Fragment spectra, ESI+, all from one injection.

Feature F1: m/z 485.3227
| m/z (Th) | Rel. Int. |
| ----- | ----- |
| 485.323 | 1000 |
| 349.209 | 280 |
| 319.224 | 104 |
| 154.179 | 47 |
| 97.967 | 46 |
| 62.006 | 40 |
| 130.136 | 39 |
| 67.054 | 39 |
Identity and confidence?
Not annotated. Retention 7.8 min.

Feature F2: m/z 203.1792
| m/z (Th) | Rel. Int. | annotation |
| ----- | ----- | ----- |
| 203.179 | 1000 | C15H23+ (precursor) |
| 147.116 | 237 | C11H15+ (C4H8 lost) |
| 95.085 | 232 | C7H11+ |
| 107.086 | 201 | C8H11+ (C7H12 lost) |
| 121.101 | 186 | C9H13+ (C6H10 lost) |
| 109.101 | 148 | C8H13+ (C7H10 lost) |
| 81.070 | 140 | C6H9+ |
| 111.968 | 98 |  |
| 93.070 | 73 | C7H9+ |
| 129.979 | 73 |  |
| 135.117 | 62 | C10H15+ (C5H8 lost) |
| 97.075 | 57 |  |
| 122.155 | 57 |  |
| 60.961 | 45 |  |
Annotation?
Composition C15H23+; not identified further. Retention 9.0 min.

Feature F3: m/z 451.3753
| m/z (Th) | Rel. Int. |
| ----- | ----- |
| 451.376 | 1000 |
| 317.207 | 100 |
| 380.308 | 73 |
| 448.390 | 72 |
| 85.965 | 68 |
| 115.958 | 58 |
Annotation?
Not annotated. Retention 9.2 min.

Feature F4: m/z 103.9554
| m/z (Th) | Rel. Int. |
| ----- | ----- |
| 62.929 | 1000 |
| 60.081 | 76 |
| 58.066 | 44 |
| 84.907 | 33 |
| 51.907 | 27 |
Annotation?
Unassigned. Retention 9.2 min.

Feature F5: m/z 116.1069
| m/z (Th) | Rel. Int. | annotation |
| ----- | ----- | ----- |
| 74.097 | 1000 | C4H12N+ (C2H2O lost) |
| 116.107 | 896 | C6H14NO+ (precursor) |
| 74.060 | 127 | C3H8NO+ (C3H6 lost) |
| 103.132 | 26 |  |
Annotation?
Composition C6H14NO+; not identified further. Likely class: Carboxylic acids and derivatives. Retention 9.3 min.

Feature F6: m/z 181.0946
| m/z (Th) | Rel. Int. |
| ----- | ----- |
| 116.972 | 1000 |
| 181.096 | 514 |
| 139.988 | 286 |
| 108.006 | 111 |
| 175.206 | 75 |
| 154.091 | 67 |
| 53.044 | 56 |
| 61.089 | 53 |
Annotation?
No confident match or formula. Retention 9.6 min.

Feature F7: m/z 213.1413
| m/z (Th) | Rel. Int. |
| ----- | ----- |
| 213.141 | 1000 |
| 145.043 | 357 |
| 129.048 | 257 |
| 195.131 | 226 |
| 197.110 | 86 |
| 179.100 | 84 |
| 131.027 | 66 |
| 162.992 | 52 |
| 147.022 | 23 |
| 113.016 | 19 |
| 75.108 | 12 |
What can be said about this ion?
No confident match or formula. Retention 11.8 min.

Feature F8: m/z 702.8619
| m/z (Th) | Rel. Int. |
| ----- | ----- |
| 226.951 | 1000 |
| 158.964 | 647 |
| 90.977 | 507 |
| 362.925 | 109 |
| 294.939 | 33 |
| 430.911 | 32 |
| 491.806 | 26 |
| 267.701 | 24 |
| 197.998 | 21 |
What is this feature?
Not annotated. Retention 11.8 min.

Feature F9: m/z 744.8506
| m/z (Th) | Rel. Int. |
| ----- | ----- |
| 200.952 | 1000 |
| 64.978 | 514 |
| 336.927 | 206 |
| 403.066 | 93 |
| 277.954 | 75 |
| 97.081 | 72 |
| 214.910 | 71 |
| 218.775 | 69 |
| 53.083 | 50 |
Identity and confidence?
Not annotated. Retention 11.9 min.

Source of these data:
Source given for the study: environmental samples
MS platform: Q Exactive
Sample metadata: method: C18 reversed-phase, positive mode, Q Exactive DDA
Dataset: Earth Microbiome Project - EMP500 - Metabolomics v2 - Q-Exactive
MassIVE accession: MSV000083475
